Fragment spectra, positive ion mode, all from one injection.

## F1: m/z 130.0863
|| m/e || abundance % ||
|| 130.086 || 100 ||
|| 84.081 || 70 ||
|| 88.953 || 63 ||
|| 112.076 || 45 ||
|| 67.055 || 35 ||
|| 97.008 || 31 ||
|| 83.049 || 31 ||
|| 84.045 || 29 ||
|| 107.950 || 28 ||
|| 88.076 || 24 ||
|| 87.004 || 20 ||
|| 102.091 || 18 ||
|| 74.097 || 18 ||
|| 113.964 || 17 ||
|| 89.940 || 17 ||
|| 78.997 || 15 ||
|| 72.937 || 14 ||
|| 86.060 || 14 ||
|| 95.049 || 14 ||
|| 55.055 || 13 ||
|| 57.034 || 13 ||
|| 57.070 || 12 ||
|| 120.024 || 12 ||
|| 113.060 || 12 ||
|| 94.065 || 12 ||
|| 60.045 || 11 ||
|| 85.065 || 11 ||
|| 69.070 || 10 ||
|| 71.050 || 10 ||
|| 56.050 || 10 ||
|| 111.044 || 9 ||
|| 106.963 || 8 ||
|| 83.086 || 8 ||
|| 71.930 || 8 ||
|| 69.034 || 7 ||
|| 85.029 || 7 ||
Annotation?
Ion formula C6H12NO2+; adduct and structure open. Estimated probability 1.00. Observed at 2.1 min.
Peak assignments: 130.086 C6H12NO2+ (precursor); 113.060 C6H9O2+ (NH3 lost); 112.076 C6H10NO+ (H2O lost); 102.091 C5H12NO+ (CO lost); 95.049 C6H7O+ (H2O + NH3 lost); 94.065 C6H8N+ (2 H2O lost); 88.076 C4H10NO+ (C2H2O lost); 86.060 C4H8NO+ (C2H4O lost); 85.065 C5H9O+ (CH3NO lost); 85.029 C4H5O2+ (C2H7N lost); 84.081 C5H10N+ (CH2O2 lost); 84.045 C4H6NO+ (C2H6O lost); 83.049 C5H7O+ (CH5NO lost); 74.097 C4H12N+ (C2O2 lost); 71.050 C4H7O+ (C2H5NO lost); 69.070 C5H9+ (CH3NO2 lost); 69.034 C4H5O+ (C2H7NO lost); 67.055 C5H7+ (CH5NO2 lost); 60.045 C2H6NO+ (C4H6O lost); 57.070 C4H9+ (C2H3NO2 lost); 57.034 C3H5O+ (C3H7NO lost); 56.050 C3H6N+ (C3H6O2 lost); 55.055 C4H7+ (C2H5NO2 lost)

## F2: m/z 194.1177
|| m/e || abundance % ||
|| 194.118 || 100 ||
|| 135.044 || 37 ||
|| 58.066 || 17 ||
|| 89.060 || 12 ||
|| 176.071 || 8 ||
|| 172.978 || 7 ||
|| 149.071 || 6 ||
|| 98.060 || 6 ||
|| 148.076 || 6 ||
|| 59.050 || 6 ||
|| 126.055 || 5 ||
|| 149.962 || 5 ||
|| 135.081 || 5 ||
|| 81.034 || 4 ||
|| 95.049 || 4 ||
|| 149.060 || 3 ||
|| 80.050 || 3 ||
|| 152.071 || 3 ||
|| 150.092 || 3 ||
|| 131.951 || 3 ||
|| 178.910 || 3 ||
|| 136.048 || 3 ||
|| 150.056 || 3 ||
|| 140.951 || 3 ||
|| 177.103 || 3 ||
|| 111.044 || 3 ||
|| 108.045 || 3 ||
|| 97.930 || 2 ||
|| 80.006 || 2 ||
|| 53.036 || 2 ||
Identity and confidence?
Ion formula C11H16NO2+; adduct and structure open. Estimated probability 0.99. Observed at 2.2 min.
Ranked candidates: (3-carboxyphenyl)methyl-trimethylazanium, C[N+](C)(C)Cc1cccc(C(=O)O)c1 as [M]+, p=22%; (4-carboxyphenyl)methyl-trimethylazanium, C[N+](C)(C)Cc1ccc(C(=O)O)cc1 as [M]+, p=15%; 1,3-Benzodioxolylbutanamine, CCC(N)Cc1ccc2c(c1)OCO2 as [M+H]+, p=8%; C[N+](C)(C)Cc1ccc2c(c1)OCO2 as [M]+ (in silico), p=3%; none of these, p=52%
Peak assignments: 194.118 C11H16NO2+ (precursor); 152.071 C8H10NO2+ (C3H6 lost); 150.092 C9H12NO+ (C2H4O lost); 150.056 C8H8NO2+ (C3H8 lost); 149.060 C9H9O2+ (C2H7N lost); 148.076 C9H10NO+ (C2H6O lost); 135.081 C9H11O+ (C2H5NO lost); 135.044 C8H7O2+ (C3H9N lost); 126.055 C6H8NO2+ (C5H8 lost); 111.044 C6H7O2+ (C5H9N lost); 108.045 C6H6NO+ (C5H10O lost); 98.060 C5H8NO+ (C6H8O lost); 95.049 C6H7O+ (C5H9NO lost); 81.034 C5H5O+; 80.050 C5H6N+; 59.050 C3H7O+; 58.066 C3H8N+

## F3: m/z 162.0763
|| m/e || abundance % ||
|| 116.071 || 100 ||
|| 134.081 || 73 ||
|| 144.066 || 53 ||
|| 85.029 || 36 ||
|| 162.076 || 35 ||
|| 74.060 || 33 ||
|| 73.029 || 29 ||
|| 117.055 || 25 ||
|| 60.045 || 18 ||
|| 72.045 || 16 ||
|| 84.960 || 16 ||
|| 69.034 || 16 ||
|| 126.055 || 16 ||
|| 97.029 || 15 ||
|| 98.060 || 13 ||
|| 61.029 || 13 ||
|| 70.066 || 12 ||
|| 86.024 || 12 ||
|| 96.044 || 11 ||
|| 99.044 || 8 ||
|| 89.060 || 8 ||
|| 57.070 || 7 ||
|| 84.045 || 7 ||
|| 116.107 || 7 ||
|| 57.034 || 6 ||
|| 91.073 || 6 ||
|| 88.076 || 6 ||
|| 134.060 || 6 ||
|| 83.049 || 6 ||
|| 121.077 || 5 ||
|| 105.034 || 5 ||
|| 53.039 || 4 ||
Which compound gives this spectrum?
Ion formula C6H12NO4+; adduct and structure open. Estimated probability 1.00. Observed at 2.2 min.
Peak assignments: 162.076 C6H12NO4+ (precursor); 144.066 C6H10NO3+ (H2O lost); 134.081 C5H12NO3+ (CO lost); 126.055 C6H8NO2+ (2 H2O lost); 117.055 C5H9O3+ (CH3NO lost); 116.071 C5H10NO2+ (CH2O2 lost); 99.044 C5H7O2+ (CH5NO2 lost); 98.060 C5H8NO+ (CH2O2 + H2O lost); 97.029 C5H5O2+ (CH7NO2 lost); 96.044 C5H6NO+ (CH6O3 lost); 89.060 C4H9O2+ (C2H3NO2 lost); 88.076 C4H10NO+ (C2H2O3 lost); 86.024 C3H4NO2+ (C3H8O2 lost); 85.029 C4H5O2+ (C2H7NO2 lost); 84.045 C4H6NO+ (C2H6O3 lost); 83.049 C5H7O+ (CH5NO3 lost); 74.060 C3H8NO+ (C3H4O3 lost); 73.029 C3H5O2+ (C3H7NO2 lost); 72.045 C3H6NO+ (C3H6O3 lost); 70.066 C4H8N+ (C2H4O4 lost); 69.034 C4H5O+ (C2H7NO3 lost); 61.029 C2H5O2+; 60.045 C2H6NO+; 57.070 C4H9+; 57.034 C3H5O+

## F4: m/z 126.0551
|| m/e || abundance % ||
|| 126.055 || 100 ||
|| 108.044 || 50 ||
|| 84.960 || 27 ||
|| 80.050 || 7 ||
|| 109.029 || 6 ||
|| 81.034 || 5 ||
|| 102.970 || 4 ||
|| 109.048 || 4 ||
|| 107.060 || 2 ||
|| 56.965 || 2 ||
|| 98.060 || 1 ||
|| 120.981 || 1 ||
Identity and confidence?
Ion C6H8NO2+, likely [M+H]+ of C6H7NO2; structure open. Likely class: Phenols. Estimated probability 0.96. Observed at 2.2 min.
Ranked candidates for C6H7NO2 [M+H]+: 4-aminobenzene-1,3-diol, Nc1ccc(O)cc1O, p=6%; 4-Aminocatechol, Nc1ccc(O)c(O)c1, p=6%; 3-aminobenzene-1,2-diol, Nc1cccc(O)c1O, p=6%; 2-aminobenzene-1,3-diol, Nc1c(O)cccc1O, p=5%; aminohydroquinone, Nc1cc(O)ccc1O, p=4%; none of these, p=73%
Peak assignments: 126.055 C6H8NO2+ (precursor); 109.029 C6H5O2+ (NH3 lost); 108.044 C6H6NO+ (H2O lost); 81.034 C5H5O+ (CH3NO lost); 80.050 C5H6N+ (CH2O2 lost)

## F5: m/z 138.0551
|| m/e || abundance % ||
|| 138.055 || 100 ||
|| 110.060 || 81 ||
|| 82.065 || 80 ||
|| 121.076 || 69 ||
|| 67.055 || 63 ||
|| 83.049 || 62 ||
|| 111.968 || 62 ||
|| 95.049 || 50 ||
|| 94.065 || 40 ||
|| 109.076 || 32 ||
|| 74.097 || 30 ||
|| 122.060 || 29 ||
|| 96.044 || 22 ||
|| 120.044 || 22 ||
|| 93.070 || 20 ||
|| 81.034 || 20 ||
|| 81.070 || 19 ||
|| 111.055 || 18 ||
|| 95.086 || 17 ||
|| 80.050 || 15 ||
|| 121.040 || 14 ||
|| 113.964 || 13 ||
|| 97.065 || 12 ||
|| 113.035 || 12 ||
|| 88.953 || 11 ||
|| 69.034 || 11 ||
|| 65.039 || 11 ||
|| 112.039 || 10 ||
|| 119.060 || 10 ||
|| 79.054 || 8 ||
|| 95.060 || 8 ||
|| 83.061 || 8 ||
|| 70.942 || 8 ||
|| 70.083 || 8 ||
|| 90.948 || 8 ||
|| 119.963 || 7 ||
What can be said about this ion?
Ion formula C7H8NO2+; adduct and structure open. Estimated probability 0.99. Observed at 2.2 min.
Peak assignments: 138.055 C7H8NO2+ (precursor); 120.044 C7H6NO+ (H2O lost); 112.039 C5H6NO2+ (C2H2 lost); 110.060 C6H8NO+ (CO lost); 96.044 C5H6NO+ (C2H2O lost); 95.049 C6H7O+ (HNCO lost); 94.065 C6H8N+ (CO2 lost); 83.049 C5H7O+ (C2HNO lost); 82.065 C5H8N+ (C2O2 lost); 81.034 C5H5O+ (C2H3NO lost); 80.050 C5H6N+ (C2H2O2 lost); 79.054 C6H7+ (CHNO2 lost); 69.034 C4H5O+ (C3H3NO lost); 67.055 C5H7+ (C2HNO2 lost); 65.039 C5H5+ (C2H3NO2 lost)

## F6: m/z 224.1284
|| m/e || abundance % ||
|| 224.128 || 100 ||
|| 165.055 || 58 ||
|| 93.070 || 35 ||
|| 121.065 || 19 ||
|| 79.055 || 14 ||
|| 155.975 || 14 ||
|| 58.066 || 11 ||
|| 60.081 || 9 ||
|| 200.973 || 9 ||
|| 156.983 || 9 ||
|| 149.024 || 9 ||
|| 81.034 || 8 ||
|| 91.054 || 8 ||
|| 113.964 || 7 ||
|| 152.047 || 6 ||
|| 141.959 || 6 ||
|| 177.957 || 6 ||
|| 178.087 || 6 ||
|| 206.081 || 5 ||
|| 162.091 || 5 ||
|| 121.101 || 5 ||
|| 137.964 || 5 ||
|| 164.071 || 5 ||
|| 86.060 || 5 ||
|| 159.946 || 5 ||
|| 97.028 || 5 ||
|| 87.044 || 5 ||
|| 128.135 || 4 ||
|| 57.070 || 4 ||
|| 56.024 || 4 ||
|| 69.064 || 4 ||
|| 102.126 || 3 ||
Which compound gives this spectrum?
Ion formula C12H18NO3+; adduct and structure open. Estimated probability 1.00. Observed at 2.2 min.
Peak assignments: 224.128 C12H18NO3+ (precursor); 178.087 C10H12NO2+ (C2H6O lost); 165.055 C9H9O3+ (C3H9N lost); 164.071 C9H10NO2+ (C3H8O lost); 162.091 C10H12NO+ (C2H6O2 lost); 152.047 C8H8O3+•; 121.101 C9H13+; 121.065 C8H9O+; 97.028 C5H5O2+; 93.070 C7H9+; 91.054 C7H7+; 87.044 C4H7O2+; 86.060 C4H8NO+; 81.034 C5H5O+; 79.055 C6H7+; 60.081 C3H10N+; 58.066 C3H8N+; 57.070 C4H9+

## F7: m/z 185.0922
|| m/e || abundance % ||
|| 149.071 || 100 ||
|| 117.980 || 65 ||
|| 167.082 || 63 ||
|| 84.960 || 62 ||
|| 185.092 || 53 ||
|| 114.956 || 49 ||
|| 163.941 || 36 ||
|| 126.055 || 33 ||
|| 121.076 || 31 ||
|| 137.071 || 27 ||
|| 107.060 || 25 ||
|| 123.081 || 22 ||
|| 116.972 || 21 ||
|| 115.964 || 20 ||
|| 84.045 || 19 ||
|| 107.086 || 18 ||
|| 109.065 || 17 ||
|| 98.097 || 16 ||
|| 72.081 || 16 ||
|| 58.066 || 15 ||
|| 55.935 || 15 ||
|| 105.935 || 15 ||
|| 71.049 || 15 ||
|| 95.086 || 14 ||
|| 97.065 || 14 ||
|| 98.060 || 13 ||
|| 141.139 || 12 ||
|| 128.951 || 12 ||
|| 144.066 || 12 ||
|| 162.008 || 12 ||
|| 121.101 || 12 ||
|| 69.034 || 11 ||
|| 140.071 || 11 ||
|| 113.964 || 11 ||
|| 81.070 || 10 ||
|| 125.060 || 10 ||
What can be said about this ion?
Ion formula C8H13N2O3+; adduct and structure open. Estimated probability 0.97. Observed at 2.3 min.
Ranked candidates for C8H12N2O3 [M+H]+: 4-pyrazin-2-ylbutane-1,2,3-triol, OCC(O)C(O)Cc1cnccn1, p=22%; 3-[3-(hydroxymethyl)pyrazin-2-yl]propane-1,2-diol, OCc1nccnc1CC(O)CO, p=6%; none of these, p=72%
Peak assignments: 185.092 C8H13N2O3+ (precursor); 167.082 C8H11N2O2+ (H2O lost); 149.071 C8H9N2O+ (2 H2O lost); 144.066 C6H10NO3+ (C2H3N lost); 140.071 C7H10NO2+ (CH3NO lost); 137.071 C7H9N2O+ (CH4O2 lost); 126.055 C6H8NO2+ (C2H5NO lost); 125.060 C7H9O2+ (CH4N2O lost); 121.076 C7H9N2+ (CH2O2 + H2O lost); 109.065 C7H9O+ (CH4N2O2 lost); 107.060 C6H7N2+ (C2H6O3 lost); 98.097 C6H12N+ (C2HNO3 lost); 98.060 C5H8NO+ (C3H5NO2 lost); 97.065 C6H9O+ (C2H4N2O2 lost); 95.086 C7H11+ (CH2N2O3 lost); 84.045 C4H6NO+; 81.070 C6H9+; 72.081 C4H10N+; 71.049 C4H7O+; 69.034 C4H5O+; 58.066 C3H8N+

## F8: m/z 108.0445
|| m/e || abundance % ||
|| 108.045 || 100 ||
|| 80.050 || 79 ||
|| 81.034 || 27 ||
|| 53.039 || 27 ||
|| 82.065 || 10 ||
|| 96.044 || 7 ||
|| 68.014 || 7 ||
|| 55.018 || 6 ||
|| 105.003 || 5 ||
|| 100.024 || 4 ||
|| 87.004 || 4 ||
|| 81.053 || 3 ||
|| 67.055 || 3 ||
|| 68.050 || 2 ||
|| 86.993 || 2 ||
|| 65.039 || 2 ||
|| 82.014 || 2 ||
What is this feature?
Ion formula C6H6NO+; adduct and structure open. Estimated probability 0.99. Observed at 2.3 min.
Ranked candidates: 3-amino-4-hydroxycyclohexa-2,5-dien-1-one, NC1=CC(=O)C=CC1O as [M+H-H2O]+, p=9%; Pyridine-3-carbaldehyde, O=Cc1cccnc1 as [M+H]+, p=5%; none of these, p=86%
Peak assignments: 108.045 C6H6NO+ (precursor); 81.034 C5H5O+ (HCN lost); 80.050 C5H6N+ (CO lost); 68.014 C3H2NO+ (C3H4 lost); 55.018 C3H3O+ (C3H3N lost); 53.039 C4H5+ (C2HNO lost)

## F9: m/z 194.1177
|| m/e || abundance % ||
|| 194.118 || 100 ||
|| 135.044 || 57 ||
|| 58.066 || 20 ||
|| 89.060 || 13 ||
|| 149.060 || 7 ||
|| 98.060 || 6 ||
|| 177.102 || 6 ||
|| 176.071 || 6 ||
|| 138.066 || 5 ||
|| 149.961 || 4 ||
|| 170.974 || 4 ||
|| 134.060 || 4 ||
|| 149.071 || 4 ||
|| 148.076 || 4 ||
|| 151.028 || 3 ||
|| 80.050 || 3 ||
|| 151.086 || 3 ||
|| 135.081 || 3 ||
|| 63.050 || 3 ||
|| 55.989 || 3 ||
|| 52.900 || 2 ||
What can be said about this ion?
Ion formula C11H16NO2+; adduct and structure open. Estimated probability 0.99. Observed at 2.4 min.
Ranked candidates: (3-carboxyphenyl)methyl-trimethylazanium, C[N+](C)(C)Cc1cccc(C(=O)O)c1 as [M]+, p=22%; (4-carboxyphenyl)methyl-trimethylazanium, C[N+](C)(C)Cc1ccc(C(=O)O)cc1 as [M]+, p=15%; 1,3-Benzodioxolylbutanamine, CCC(N)Cc1ccc2c(c1)OCO2 as [M+H]+, p=8%; C[N+](C)(C)Cc1ccc2c(c1)OCO2 as [M]+ (in silico), p=3%; none of these, p=52%
Peak assignments: 194.118 C11H16NO2+ (precursor); 149.060 C9H9O2+ (C2H7N lost); 148.076 C9H10NO+ (C2H6O lost); 135.081 C9H11O+ (C2H5NO lost); 135.044 C8H7O2+ (C3H9N lost); 134.060 C8H8NO+ (C3H8O lost); 98.060 C5H8NO+ (C6H8O lost); 80.050 C5H6N+; 58.066 C3H8N+

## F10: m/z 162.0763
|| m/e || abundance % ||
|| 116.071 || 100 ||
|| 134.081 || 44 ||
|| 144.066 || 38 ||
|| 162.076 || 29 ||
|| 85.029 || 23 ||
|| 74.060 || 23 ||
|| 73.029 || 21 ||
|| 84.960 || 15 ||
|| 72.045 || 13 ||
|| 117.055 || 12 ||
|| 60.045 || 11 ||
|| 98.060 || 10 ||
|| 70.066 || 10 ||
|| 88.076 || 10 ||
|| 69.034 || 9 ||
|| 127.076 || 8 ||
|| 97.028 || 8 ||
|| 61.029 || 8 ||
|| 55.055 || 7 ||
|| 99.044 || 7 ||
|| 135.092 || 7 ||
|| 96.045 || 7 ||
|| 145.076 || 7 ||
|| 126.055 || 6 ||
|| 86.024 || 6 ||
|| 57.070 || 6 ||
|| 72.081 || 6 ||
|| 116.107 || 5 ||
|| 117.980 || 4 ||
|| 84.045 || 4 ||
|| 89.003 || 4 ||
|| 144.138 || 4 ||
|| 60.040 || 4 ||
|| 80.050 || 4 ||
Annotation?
Ion formula C6H12NO4+; adduct and structure open. Estimated probability 1.00. Observed at 2.4 min.
Peak assignments: 162.076 C6H12NO4+ (precursor); 144.066 C6H10NO3+ (H2O lost); 134.081 C5H12NO3+ (CO lost); 126.055 C6H8NO2+ (2 H2O lost); 117.055 C5H9O3+ (CH3NO lost); 116.071 C5H10NO2+ (CH2O2 lost); 99.044 C5H7O2+ (CH5NO2 lost); 98.060 C5H8NO+ (CH2O2 + H2O lost); 97.028 C5H5O2+ (CH7NO2 lost); 96.045 C5H6NO+ (CH6O3 lost); 88.076 C4H10NO+ (C2H2O3 lost); 86.024 C3H4NO2+ (C3H8O2 lost); 85.029 C4H5O2+ (C2H7NO2 lost); 74.060 C3H8NO+ (C3H4O3 lost); 73.029 C3H5O2+ (C3H7NO2 lost); 72.081 C4H10N+ (C2H2O4 lost); 72.045 C3H6NO+ (C3H6O3 lost); 70.066 C4H8N+ (C2H4O4 lost); 69.034 C4H5O+ (C2H7NO3 lost); 61.029 C2H5O2+; 60.045 C2H6NO+; 57.070 C4H9+; 55.055 C4H7+

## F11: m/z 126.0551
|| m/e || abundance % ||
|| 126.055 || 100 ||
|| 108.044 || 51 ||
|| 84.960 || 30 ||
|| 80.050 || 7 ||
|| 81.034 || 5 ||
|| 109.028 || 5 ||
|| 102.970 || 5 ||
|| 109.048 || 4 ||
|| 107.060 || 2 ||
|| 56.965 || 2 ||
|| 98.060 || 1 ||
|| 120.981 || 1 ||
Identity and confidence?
Ion C6H8NO2+, likely [M+H]+ of C6H7NO2; structure open. Likely class: Phenols. Estimated probability 0.96. Observed at 2.4 min.
Ranked candidates for C6H7NO2 [M+H]+: 4-aminobenzene-1,3-diol, Nc1ccc(O)cc1O, p=11%; 4-Aminocatechol, Nc1ccc(O)c(O)c1, p=11%; 3-aminobenzene-1,2-diol, Nc1cccc(O)c1O, p=7%; 2-aminobenzene-1,3-diol, Nc1c(O)cccc1O, p=5%; aminohydroquinone, Nc1cc(O)ccc1O, p=4%; none of these, p=62%
Peak assignments: 126.055 C6H8NO2+ (precursor); 109.028 C6H5O2+ (NH3 lost); 108.044 C6H6NO+ (H2O lost); 81.034 C5H5O+ (CH3NO lost); 80.050 C5H6N+ (CH2O2 lost)

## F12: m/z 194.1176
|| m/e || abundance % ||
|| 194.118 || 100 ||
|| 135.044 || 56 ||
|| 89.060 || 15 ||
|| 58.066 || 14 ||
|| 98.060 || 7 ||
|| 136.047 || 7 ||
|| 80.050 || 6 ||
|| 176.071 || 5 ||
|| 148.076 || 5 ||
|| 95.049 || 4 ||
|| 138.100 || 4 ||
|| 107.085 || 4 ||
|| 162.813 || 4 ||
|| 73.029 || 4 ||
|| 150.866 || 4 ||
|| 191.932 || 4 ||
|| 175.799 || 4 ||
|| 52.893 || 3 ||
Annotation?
Ion formula C11H16NO2+; adduct and structure open. Estimated probability 0.99. Observed at 2.5 min.
Ranked candidates: (3-carboxyphenyl)methyl-trimethylazanium, C[N+](C)(C)Cc1cccc(C(=O)O)c1 as [M]+, p=21%; (4-carboxyphenyl)methyl-trimethylazanium, C[N+](C)(C)Cc1ccc(C(=O)O)cc1 as [M]+, p=15%; 1,3-Benzodioxolylbutanamine, CCC(N)Cc1ccc2c(c1)OCO2 as [M+H]+, p=8%; C[N+](C)(C)Cc1ccc2c(c1)OCO2 as [M]+ (in silico), p=3%; none of these, p=53%
Peak assignments: 194.118 C11H16NO2+ (precursor); 148.076 C9H10NO+ (C2H6O lost); 135.044 C8H7O2+ (C3H9N lost); 107.085 C8H11+ (C3H5NO2 lost); 98.060 C5H8NO+ (C6H8O lost); 95.049 C6H7O+ (C5H9NO lost); 80.050 C5H6N+; 73.029 C3H5O2+; 58.066 C3H8N+

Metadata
Mass spectrometer: Q Exactive
Run type: blank
Method: no injection blank
Repository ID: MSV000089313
